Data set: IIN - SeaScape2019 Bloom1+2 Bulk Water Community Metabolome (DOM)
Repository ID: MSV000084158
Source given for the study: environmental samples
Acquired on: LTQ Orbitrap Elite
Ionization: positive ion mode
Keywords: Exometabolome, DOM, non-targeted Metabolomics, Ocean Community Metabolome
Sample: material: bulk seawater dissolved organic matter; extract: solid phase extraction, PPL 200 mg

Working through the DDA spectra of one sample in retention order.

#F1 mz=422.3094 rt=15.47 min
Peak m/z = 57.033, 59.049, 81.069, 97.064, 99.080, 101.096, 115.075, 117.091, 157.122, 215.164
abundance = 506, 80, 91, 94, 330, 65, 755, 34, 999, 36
ion = C3H5O+, C3H7O+, C6H9+, C6H9O+, C6H11O+, C6H13O+, C6H11O2+, -, C9H17O2+, -
Interpretation: Likely formula C21H40O7 ([M+NH4]+, ion C21H44NO7+). Confidence 0.92.

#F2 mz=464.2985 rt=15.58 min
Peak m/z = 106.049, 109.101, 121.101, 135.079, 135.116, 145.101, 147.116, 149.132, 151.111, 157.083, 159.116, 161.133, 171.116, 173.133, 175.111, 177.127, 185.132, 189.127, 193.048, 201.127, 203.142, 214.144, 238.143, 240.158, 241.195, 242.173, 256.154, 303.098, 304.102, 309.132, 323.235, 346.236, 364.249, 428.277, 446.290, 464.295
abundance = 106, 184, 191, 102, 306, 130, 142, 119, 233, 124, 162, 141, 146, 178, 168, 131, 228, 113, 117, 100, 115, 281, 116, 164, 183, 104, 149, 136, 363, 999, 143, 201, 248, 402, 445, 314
ion = C3H8NO3+, C8H13+, C9H13+, C9H11O+, C10H15+, C11H13+, C11H15+, C11H17+, C10H15O+, -, C12H15+, C12H17+, C13H15+, C13H17+, C12H15O+, C12H17O+, C14H17+, C13H17O+, C10H9O4+, C14H17O+, C14H19O+, C11H20NO3+, C13H20NO3+, C13H22NO3+, C18H25+, -, C13H22NO4+, -, -, C16H21O6+, C23H31O+, C21H32NO3+, -, C26H38NO4+, C26H40NO5+, C26H42NO6+ (precursor)
Interpretation: Composition C26H42NO6+; not identified further. Confidence 0.98.

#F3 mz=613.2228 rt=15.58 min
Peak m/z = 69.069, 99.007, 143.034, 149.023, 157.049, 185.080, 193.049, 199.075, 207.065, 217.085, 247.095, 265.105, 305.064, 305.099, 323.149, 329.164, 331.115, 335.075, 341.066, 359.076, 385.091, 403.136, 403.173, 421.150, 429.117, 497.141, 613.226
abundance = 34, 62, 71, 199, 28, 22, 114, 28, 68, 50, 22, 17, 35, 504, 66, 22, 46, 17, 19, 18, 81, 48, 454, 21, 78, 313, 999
ion = C5H9+, C4H3O3+, C6H7O4+, C8H5O3+, C7H9O4+, C9H13O4+, C10H9O4+, C13H11O2+, C11H11O4+, C13H13O3+, C14H15O4+, -, C15H13O7+, C14H18NaO6+, C17H23O6+, -, C16H20NaO6+, -, -, -, C20H17O8+, C19H24NaO8+, C22H27O7+, -, C22H21O9+, C24H26NaO10+, C30H38NaO12+ (precursor)
Interpretation: Likely formula C30H38O12 ([M+Na]+, ion C30H38NaO12+). Confidence 0.93.

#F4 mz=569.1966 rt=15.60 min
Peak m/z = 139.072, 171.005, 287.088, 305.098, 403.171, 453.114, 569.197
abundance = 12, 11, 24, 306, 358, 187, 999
ion = -, -, C14H16NaO5+, C14H18NaO6+, C20H28NaO7+, C22H22NaO9+, C28H34NaO11+ (precursor)
Interpretation: Likely formula C28H34O11 ([M+Na]+, ion C28H34NaO11+). Likely class: Carboxylic acids and derivatives. Confidence 0.97.

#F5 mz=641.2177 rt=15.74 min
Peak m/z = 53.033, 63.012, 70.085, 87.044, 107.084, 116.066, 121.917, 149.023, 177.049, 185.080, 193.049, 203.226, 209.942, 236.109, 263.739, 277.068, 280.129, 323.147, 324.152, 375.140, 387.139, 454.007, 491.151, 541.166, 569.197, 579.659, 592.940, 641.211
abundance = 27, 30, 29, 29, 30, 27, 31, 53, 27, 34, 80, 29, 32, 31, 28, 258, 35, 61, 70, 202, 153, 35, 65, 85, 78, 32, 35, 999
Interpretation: Unassigned.

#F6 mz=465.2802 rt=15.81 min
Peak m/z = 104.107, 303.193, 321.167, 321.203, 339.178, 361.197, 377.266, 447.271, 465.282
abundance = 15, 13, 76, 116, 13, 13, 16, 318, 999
ion = -, -, C16H26NaO5+, C17H30NaO4+, C18H27O6+, C19H30NaO5+, C21H38NaO4+, C24H40NaO6+, C24H42NaO7+ (precursor)
Interpretation: Likely formula C24H42O7 ([M+Na]+, ion C24H42NaO7+). Confidence 0.98.

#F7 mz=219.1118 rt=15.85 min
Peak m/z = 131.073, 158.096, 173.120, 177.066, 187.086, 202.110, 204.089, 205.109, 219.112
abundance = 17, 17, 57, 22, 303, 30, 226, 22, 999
ion = -, C11H12N+, -, C9H9N2O2+, C11H11N2O+, -, C11H12N2O2+•, -, C12H15N2O2+ (precursor)
Interpretation: Likely formula C12H14N2O2 ([M+H]+, ion C12H15N2O2+). Confidence 0.95.
Ranked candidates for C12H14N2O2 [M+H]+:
0.31 2,2,4-trimethyl-6-nitro-1H-quinoline, CC1=CC(C)(C)Nc2ccc([N+](=O)[O-])cc21
0.21 2,2,4-trimethyl-7-nitro-1H-quinoline, CC1=CC(C)(C)Nc2cc([N+](=O)[O-])ccc21
0.06 1,3,3-trimethyl-2-methylidene-5-nitroindole, C=C1N(C)c2ccc([N+](=O)[O-])cc2C1(C)C
0.42 something else

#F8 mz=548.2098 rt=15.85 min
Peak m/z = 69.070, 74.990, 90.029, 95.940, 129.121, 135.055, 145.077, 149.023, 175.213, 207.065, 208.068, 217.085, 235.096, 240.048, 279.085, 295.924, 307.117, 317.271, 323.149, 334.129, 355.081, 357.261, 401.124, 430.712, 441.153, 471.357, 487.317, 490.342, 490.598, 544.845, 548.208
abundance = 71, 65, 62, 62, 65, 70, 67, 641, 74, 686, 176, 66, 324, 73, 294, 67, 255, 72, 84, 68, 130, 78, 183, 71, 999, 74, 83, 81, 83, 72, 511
ion = C5H9+, -, -, -, -, -, -, C8H5O3+, -, C11H11O4+, -, C13H13O3+, C13H15O4+, -, C14H15O6+, -, C16H19O6+, -, C17H23O6+, -, C19H15O7+, -, C24H19NO5+•, -, C24H25O8+, -, -, -, -, -, C27H34NO11+ (precursor)
Interpretation: Likely formula C27H30O11 ([M+NH4]+, ion C27H34NO11+). Confidence 0.92.

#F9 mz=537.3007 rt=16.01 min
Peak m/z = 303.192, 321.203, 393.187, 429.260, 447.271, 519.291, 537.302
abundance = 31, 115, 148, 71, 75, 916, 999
ion = -, C17H30NaO4+, C19H30NaO7+, C24H38NaO5+, C24H40NaO6+, C27H44NaO8+, C27H46NaO9+ (precursor)
Interpretation: Likely formula C27H46O9 ([M+Na]+, ion C27H46NaO9+). Confidence 0.98.

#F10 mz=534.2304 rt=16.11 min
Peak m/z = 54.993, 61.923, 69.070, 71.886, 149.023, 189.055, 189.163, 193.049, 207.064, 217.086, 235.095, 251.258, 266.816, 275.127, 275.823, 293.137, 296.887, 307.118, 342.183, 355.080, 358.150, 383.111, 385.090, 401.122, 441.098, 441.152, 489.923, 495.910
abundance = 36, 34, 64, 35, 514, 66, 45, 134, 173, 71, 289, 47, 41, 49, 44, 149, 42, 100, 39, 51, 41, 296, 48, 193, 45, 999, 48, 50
ion = -, -, C5H9+, -, C8H5O3+, C11H9O3+, C14H21+, C10H9O4+, C11H11O4+, -, C13H15O4+, -, -, C16H19O4+, -, C16H21O5+, -, C16H19O6+, -, -, C16H24NO8+, -, -, C21H21O8+, -, C24H25O8+, -, -
Interpretation: Likely formula C27H32O10 ([M+NH4]+, ion C27H36NO10+). Confidence 0.96.

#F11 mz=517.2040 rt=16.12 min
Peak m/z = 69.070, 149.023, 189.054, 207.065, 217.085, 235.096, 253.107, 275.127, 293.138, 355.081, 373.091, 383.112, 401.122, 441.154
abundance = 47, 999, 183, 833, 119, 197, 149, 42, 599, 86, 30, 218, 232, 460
ion = C5H9+, C8H5O3+, C11H9O3+, C11H11O4+, C13H13O3+, C13H15O4+, C13H17O5+, C16H19O4+, C16H21O5+, C19H15O7+, -, C21H19O7+, C21H21O8+, C24H25O8+
Interpretation: Composition C27H33O10+; not identified further. Confidence 0.92.

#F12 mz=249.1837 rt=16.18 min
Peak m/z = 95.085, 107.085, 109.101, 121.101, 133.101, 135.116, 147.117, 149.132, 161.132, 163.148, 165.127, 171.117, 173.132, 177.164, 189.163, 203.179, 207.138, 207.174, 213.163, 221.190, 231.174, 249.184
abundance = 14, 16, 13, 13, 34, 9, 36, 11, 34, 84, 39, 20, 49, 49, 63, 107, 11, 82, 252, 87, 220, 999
ion = C7H11+, C8H11+, C8H13+, C9H13+, C10H13+, -, C11H15+, C11H17+, C12H17+, C12H19+, C11H17O+, C13H15+, C13H17+, C13H21+, C14H21+, C15H23+, C13H19O2+, C14H23O+, C16H21+, C15H25O+, C16H23O+, C16H25O2+ (precursor)
Interpretation: Likely formula C16H24O2 ([M+H]+, ion C16H25O2+). Confidence 0.77.

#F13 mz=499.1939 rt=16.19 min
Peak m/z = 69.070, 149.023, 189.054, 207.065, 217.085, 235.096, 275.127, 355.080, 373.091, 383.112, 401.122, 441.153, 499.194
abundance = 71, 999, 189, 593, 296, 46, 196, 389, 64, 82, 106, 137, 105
ion = C5H9+, C8H5O3+, C11H9O3+, C11H11O4+, C13H13O3+, C13H15O4+, C16H19O4+, C19H15O7+, C19H17O8+, C21H19O7+, C21H21O8+, C24H25O8+, C27H31O9+ (precursor)
Interpretation: Tentative composition C27H31O9+. Confidence 0.84.

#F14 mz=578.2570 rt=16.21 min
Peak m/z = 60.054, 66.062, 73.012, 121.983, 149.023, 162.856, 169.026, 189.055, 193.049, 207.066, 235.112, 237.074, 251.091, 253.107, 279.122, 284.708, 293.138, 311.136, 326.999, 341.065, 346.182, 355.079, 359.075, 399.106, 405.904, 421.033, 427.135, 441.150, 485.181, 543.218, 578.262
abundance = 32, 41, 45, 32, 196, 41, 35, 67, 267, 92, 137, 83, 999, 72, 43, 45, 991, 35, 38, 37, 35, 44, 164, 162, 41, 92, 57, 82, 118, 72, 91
ion = -, -, -, -, C8H5O3+, -, -, C11H9O3+, C10H9O4+, C11H11O4+, C17H15O+, C12H13O5+, C13H15O5+, C13H17O5+, C15H19O5+, -, C16H21O5+, -, -, -, -, -, C18H15O8+, -, -, -, -, -, C26H29O9+, -, C29H40NO11+ (precursor)
Interpretation: Likely formula C29H36O11 ([M+NH4]+, ion C29H40NO11+). Confidence 0.96.

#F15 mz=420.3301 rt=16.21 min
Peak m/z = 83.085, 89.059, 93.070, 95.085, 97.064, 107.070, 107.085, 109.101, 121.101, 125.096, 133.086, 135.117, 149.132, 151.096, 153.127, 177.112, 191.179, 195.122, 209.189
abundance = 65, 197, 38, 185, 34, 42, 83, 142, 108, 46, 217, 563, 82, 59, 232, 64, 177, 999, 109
ion = C6H11+, -, -, C7H11+, -, C4H11O3+, C8H11+, C8H13+, C9H13+, C8H13O+, -, C10H15+, C11H17+, C6H15O4+, C10H17O+, -, C14H23+, C8H19O5+, C14H25O+
Interpretation: Likely formula C22H42O6 ([M+NH4]+, ion C22H46NO6+). Confidence 0.91.

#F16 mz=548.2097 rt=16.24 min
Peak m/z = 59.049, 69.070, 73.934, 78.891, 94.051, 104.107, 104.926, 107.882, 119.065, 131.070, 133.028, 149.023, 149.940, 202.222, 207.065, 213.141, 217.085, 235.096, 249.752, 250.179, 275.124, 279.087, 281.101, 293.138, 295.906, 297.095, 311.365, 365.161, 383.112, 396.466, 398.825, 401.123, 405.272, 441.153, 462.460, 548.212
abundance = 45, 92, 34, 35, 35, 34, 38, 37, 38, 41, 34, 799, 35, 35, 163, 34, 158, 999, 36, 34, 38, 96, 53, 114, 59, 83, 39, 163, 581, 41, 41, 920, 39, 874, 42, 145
ion = C3H7O+, C5H9+, -, -, -, -, -, -, -, C6H11O3+, -, C8H5O3+, -, -, C11H11O4+, -, C13H13O3+, C13H15O4+, -, -, -, -, C14H17O6+, C16H21O5+, -, C14H17O7+, -, C22H23NO4+•, C21H19O7+, -, -, C21H21O8+, -, C24H25O8+, -, C27H34NO11+ (precursor)
Interpretation: Likely formula C27H30O11 ([M+NH4]+, ion C27H34NO11+). Confidence 0.98.

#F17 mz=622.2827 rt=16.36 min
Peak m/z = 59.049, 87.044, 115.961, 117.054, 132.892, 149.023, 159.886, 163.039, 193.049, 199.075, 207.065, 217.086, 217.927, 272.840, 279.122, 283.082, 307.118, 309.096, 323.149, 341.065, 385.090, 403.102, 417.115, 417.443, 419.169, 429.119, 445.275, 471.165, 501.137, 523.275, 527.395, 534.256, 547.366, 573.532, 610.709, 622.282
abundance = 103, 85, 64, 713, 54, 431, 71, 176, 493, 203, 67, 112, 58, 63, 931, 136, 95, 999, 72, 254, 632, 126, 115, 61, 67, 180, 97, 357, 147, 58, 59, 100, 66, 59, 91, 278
ion = C3H7O+, C4H7O2+, -, C5H9O3+, -, C8H5O3+, -, C9H7O3+, C10H9O4+, C13H11O2+, C11H11O4+, C13H13O3+, -, -, C15H19O5+, C16H13NO4+•, -, C15H17O7+, C17H23O6+, C18H13O7+, -, C20H19O9+, C21H21O9+, -, C22H27O8+, -, -, -, -, -, -, -, -, -, -, C31H44NO12+ (precursor)
Interpretation: Likely formula C31H40O12 ([M+NH4]+, ion C31H44NO12+). Confidence 0.94.

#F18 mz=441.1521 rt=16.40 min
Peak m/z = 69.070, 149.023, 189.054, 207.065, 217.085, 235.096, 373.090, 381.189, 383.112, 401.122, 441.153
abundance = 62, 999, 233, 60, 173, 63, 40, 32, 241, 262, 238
ion = C5H9+, C8H5O3+, C11H9O3+, C11H11O4+, C13H13O3+, C13H15O4+, -, -, C21H19O7+, C21H21O8+, C24H25O8+ (precursor)
Interpretation: Composition C24H25O8+; not identified further. Likely class: Benzene and substituted derivatives. Confidence 0.94.
